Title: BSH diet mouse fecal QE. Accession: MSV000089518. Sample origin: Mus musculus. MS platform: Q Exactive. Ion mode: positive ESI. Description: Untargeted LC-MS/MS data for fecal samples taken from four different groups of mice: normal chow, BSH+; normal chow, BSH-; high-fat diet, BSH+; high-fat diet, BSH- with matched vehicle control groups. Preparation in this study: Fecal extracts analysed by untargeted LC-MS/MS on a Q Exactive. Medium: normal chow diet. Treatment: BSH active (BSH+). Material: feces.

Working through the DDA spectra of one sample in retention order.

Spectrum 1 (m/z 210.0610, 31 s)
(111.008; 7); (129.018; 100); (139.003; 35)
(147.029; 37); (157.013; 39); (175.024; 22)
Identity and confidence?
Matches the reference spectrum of Citric acid. Formula C6H8O7, ion [M+NH4]+, structure O=C(O)CC(O)(CC(=O)O)C(=O)O. No standard was run, so an isomer is possible. Class: Organic acids and derivatives > Carboxylic acids and derivatives.
Annotated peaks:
- 175.024 = C6H7O6+ loss of H2O + NH3
- 157.013 = C6H5O5+ loss of 2 H2O + NH3
- 147.029 = C5H7O5+ loss of CH5NO2
- 129.018 = C5H5O4+ loss of CH7NO3
- 111.008 = C5H3O3+ loss of CH9NO4

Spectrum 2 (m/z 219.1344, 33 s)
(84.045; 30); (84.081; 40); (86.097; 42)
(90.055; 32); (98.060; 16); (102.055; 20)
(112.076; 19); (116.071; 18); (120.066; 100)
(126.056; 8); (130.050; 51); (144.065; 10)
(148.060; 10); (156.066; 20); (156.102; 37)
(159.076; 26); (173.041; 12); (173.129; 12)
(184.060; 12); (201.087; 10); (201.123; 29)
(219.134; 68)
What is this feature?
Likely formula C9H18N2O4 ([M+H]+, ion C9H19N2O4+). Class: Carboxylic acids and derivatives.
Ranked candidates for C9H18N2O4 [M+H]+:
- 18% valylthreonine, CC(C)C(N)C(=O)NC(C(=O)O)C(C)O
- 82% not listed
Annotated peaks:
- 219.134 = C9H19N2O4+ precursor
- 201.123 = C9H17N2O3+ loss of H2O
- 173.129 = C8H17N2O2+ loss of CH2O2
- 159.076 = C6H11N2O3+ loss of C3H8O
- 156.102 = C8H14NO2+ loss of CH5NO2
- 156.066 = C7H10NO3+ loss of C2H9NO
- 148.060 = C5H10NO4+ loss of C4H9N
- 144.065 = C6H10NO3+ loss of C3H9NO
- 130.050 = C5H8NO3+ loss of C4H11NO
- 126.056 = C6H8NO2+ loss of C3H11NO2
- 120.066 = C4H10NO3+ loss of C5H9NO
- 116.071 = C5H10NO2+
- 112.076 = C6H10NO+
- 102.055 = C4H8NO2+
- 98.060 = C5H8NO+
- 90.055 = C3H8NO2+
- 86.097 = C5H12N+
- 84.081 = C5H10N+
- 84.045 = C4H6NO+

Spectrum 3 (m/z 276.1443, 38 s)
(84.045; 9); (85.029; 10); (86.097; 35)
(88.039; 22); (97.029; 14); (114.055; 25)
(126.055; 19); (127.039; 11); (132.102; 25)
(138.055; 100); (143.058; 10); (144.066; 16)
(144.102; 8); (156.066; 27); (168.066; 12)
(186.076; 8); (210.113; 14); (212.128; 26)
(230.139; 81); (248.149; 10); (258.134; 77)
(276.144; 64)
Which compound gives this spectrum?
The ion is C12H22NO6+.
Ranked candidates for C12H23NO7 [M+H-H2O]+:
- 24% CC(C)CC(NC(C=O)C(O)C(O)C(O)CO)C(=O)O
- 6% CC(C)CC(NCC(=O)C(O)C(O)C(O)CO)C(=O)O
- 70% not listed
Annotated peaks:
- 276.144 = C12H22NO6+ precursor
- 258.134 = C12H20NO5+ loss of H2O
- 248.149 = C11H22NO5+ loss of CO
- 230.139 = C11H20NO4+ loss of CH2O2
- 212.128 = C11H18NO3+ loss of CH2O2 + H2O
- 210.113 = C11H16NO3+ loss of CH6O3
- 186.076 = C8H12NO4+ loss of C4H10O2
- 156.066 = C7H10NO3+
- 144.102 = C7H14NO2+
- 144.066 = C6H10NO3+
- 138.055 = C7H8NO2+
- 132.102 = C6H14NO2+
- 127.039 = C6H7O3+
- 126.055 = C6H8NO2+
- 114.055 = C5H8NO2+
- 97.029 = C5H5O2+
- 88.039 = C3H6NO2+
- 86.097 = C5H12N+
- 85.029 = C4H5O2+
- 84.045 = C4H6NO+

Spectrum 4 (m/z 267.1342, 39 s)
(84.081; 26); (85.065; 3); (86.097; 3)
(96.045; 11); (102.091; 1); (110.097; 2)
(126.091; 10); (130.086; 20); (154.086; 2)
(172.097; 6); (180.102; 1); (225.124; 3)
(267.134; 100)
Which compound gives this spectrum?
Likely formula C13H18N2O4 ([M+H]+, ion C13H19N2O4+). Class: Carboxylic acids and derivatives.
Ranked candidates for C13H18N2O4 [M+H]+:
- 12% CC(=O)NC(CCCCn1ccc(=O)cc1)C(=O)O (in silico)
- 3% CC(=O)NC(CCCC[n+]1cccc(O)c1)C(=O)[O-] (in silico)
- 85% not listed
Annotated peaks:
- 267.134 = C13H19N2O4+ precursor
- 225.124 = C11H17N2O3+ loss of C2H2O
- 180.102 = C10H14NO2+ loss of C3H5NO2
- 172.097 = C8H14NO3+ loss of C5H5NO
- 154.086 = C8H12NO2+
- 130.086 = C6H12NO2+
- 126.091 = C7H12NO+
- 110.097 = C7H12N+
- 102.091 = C5H12NO+
- 96.045 = C5H6NO+
- 86.097 = C5H12N+
- 85.065 = C5H9O+
- 84.081 = C5H10N+

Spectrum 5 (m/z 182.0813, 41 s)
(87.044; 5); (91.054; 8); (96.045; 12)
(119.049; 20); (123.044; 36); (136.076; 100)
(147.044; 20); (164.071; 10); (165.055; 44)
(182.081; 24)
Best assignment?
Putatively Tyrosine (C9H11NO3, [M+H]+): NC(Cc1ccc(O)cc1)C(=O)O. (Organic acids and derivatives > Carboxylic acids and derivatives).
Annotated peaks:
- 182.081 = C9H12NO3+ precursor
- 165.055 = C9H9O3+ loss of NH3
- 147.044 = C9H7O2+ loss of H2O + NH3
- 136.076 = C8H10NO+ loss of CH2O2
- 123.044 = C7H7O2+ loss of C2H5NO
- 119.049 = C8H7O+ loss of CH5NO2
- 91.054 = C7H7+ loss of C2H5NO3

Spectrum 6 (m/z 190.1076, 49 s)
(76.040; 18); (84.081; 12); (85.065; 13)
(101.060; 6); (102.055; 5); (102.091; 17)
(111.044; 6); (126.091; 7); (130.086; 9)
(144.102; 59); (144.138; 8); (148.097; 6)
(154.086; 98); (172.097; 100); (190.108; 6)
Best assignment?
The ion is C8H16NO4+.
Annotated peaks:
- 190.108 = C8H16NO4+ precursor
- 172.097 = C8H14NO3+ loss of H2O
- 154.086 = C8H12NO2+ loss of 2 H2O
- 148.097 = C6H14NO3+ loss of C2H2O
- 144.102 = C7H14NO2+ loss of CH2O2
- 130.086 = C6H12NO2+ loss of C2H4O2
- 126.091 = C7H12NO+ loss of CH2O2 + H2O
- 111.044 = C6H7O2+ loss of C2H9NO2
- 102.091 = C5H12NO+ loss of C3H4O3
- 102.055 = C4H8NO2+ loss of C4H8O2
- 101.060 = C5H9O2+ loss of C3H7NO2
- 85.065 = C5H9O+
- 84.081 = C5H10N+
- 76.040 = C2H6NO2+

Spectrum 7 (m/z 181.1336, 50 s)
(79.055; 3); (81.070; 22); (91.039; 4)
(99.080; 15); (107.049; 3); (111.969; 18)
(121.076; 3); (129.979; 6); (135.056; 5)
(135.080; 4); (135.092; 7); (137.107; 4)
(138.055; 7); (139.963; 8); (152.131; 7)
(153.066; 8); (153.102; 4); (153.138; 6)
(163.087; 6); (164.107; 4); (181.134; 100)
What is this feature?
The ion is C10H17N2O+.
Annotated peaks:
- 181.134 = C10H17N2O+ precursor
- 164.107 = C10H14NO+ loss of NH3
- 153.138 = C9H17N2+ loss of CO
- 153.102 = C8H13N2O+ loss of C2H4
- 137.107 = C8H13N2+ loss of C2H4O
- 135.092 = C8H11N2+ loss of C2H6O
- 135.080 = C9H11O+ loss of CH6N2
- 121.076 = C7H9N2+ loss of C3H8O
- 107.049 = C7H7O+ loss of C3H10N2
- 99.080 = C6H11O+ loss of C4H6N2
- 81.070 = C6H9+
- 79.055 = C6H7+

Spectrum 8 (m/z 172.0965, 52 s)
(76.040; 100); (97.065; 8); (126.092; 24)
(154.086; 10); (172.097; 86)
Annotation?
The ion is C8H14NO3+. Class: Carboxylic acids and derivatives.
Annotated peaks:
- 172.097 = C8H14NO3+ precursor
- 154.086 = C8H12NO2+ loss of H2O
- 126.092 = C7H12NO+ loss of CH2O2
- 97.065 = C6H9O+ loss of C2H5NO2
- 76.040 = C2H6NO2+ loss of C6H8O

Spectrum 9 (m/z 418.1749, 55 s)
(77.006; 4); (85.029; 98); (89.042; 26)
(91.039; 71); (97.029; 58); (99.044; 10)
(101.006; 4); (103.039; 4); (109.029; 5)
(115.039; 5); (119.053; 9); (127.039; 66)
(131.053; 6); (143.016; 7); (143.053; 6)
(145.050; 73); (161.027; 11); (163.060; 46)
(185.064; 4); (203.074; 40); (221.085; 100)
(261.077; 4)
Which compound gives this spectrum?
Likely formula C15H28O10S ([M+NH4]+, ion C15H32NO10S+). Class: Organooxygen compounds.
Ranked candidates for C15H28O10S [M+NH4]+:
- 10% CC(C)SC1OC(CO)C(O)C(O)C1OC1OC(CO)C(O)C(O)C1O
- 4% CC(C)SC1OC(CO)C(OC2OC(CO)C(O)C(O)C2O)C(O)C1O (in silico)
- 86% not listed
Annotated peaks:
- 221.085 = C9H17O4S+
- 203.074 = C9H15O3S+
- 185.064 = C9H13O2S+
- 163.060 = C6H11O5+
- 161.027 = C6H9O3S+
- 145.050 = C6H9O4+
- 143.053 = C7H11OS+
- 143.016 = C6H7O2S+
- 131.053 = C6H11OS+
- 127.039 = C6H7O3+
- 119.053 = C5H11OS+
- 115.039 = C5H7O3+
- 109.029 = C6H5O2+
- 103.039 = C4H7O3+
- 101.006 = C4H5OS+
- 99.044 = C5H7O2+
- 97.029 = C5H5O2+
- 91.039 = C3H7O3+
- 89.042 = C4H9S+
- 85.029 = C4H5O2+
- 77.006 = C2H5OS+

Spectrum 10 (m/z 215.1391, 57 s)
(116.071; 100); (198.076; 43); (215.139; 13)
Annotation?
Likely formula C10H18N2O3 ([M+H]+, ion C10H19N2O3+). Class: Carboxylic acids and derivatives.
Annotated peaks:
- 215.139 = C10H19N2O3+ precursor
- 116.071 = C5H10NO2+ loss of C5H9NO

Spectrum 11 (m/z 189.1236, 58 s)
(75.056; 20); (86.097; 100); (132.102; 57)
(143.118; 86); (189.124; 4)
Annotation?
Likely formula C8H16N2O3 ([M+H]+, ion C8H17N2O3+). Class: Carboxylic acids and derivatives.
Ranked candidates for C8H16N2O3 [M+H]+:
- 15% Gly-Ile, CCC(C)C(NC(=O)CN)C(=O)O
- 12% Gly-Leu, CC(C)CC(NC(=O)CN)C(=O)O
- 73% not listed
Annotated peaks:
- 189.124 = C8H17N2O3+ precursor
- 143.118 = C7H15N2O+ loss of CH2O2
- 132.102 = C6H14NO2+ loss of C2H3NO
- 86.097 = C5H12N+
- 75.056 = C2H7N2O+

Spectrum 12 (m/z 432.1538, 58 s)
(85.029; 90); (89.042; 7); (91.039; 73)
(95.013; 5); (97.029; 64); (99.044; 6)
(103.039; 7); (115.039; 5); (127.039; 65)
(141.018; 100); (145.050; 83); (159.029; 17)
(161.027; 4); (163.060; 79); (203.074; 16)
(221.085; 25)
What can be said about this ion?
Likely formula C15H26O11S ([M+NH4]+, ion C15H30NO11S+). Class: Organooxygen compounds.
Annotated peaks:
- 221.085 = C9H17O4S+
- 203.074 = C9H15O3S+
- 163.060 = C6H11O5+
- 161.027 = C6H9O3S+
- 159.029 = C6H7O5+
- 145.050 = C6H9O4+
- 141.018 = C6H5O4+
- 127.039 = C6H7O3+
- 115.039 = C5H7O3+
- 103.039 = C4H7O3+
- 99.044 = C5H7O2+
- 97.029 = C5H5O2+
- 95.013 = C5H3O2+
- 91.039 = C3H7O3+
- 89.042 = C4H9S+
- 85.029 = C4H5O2+
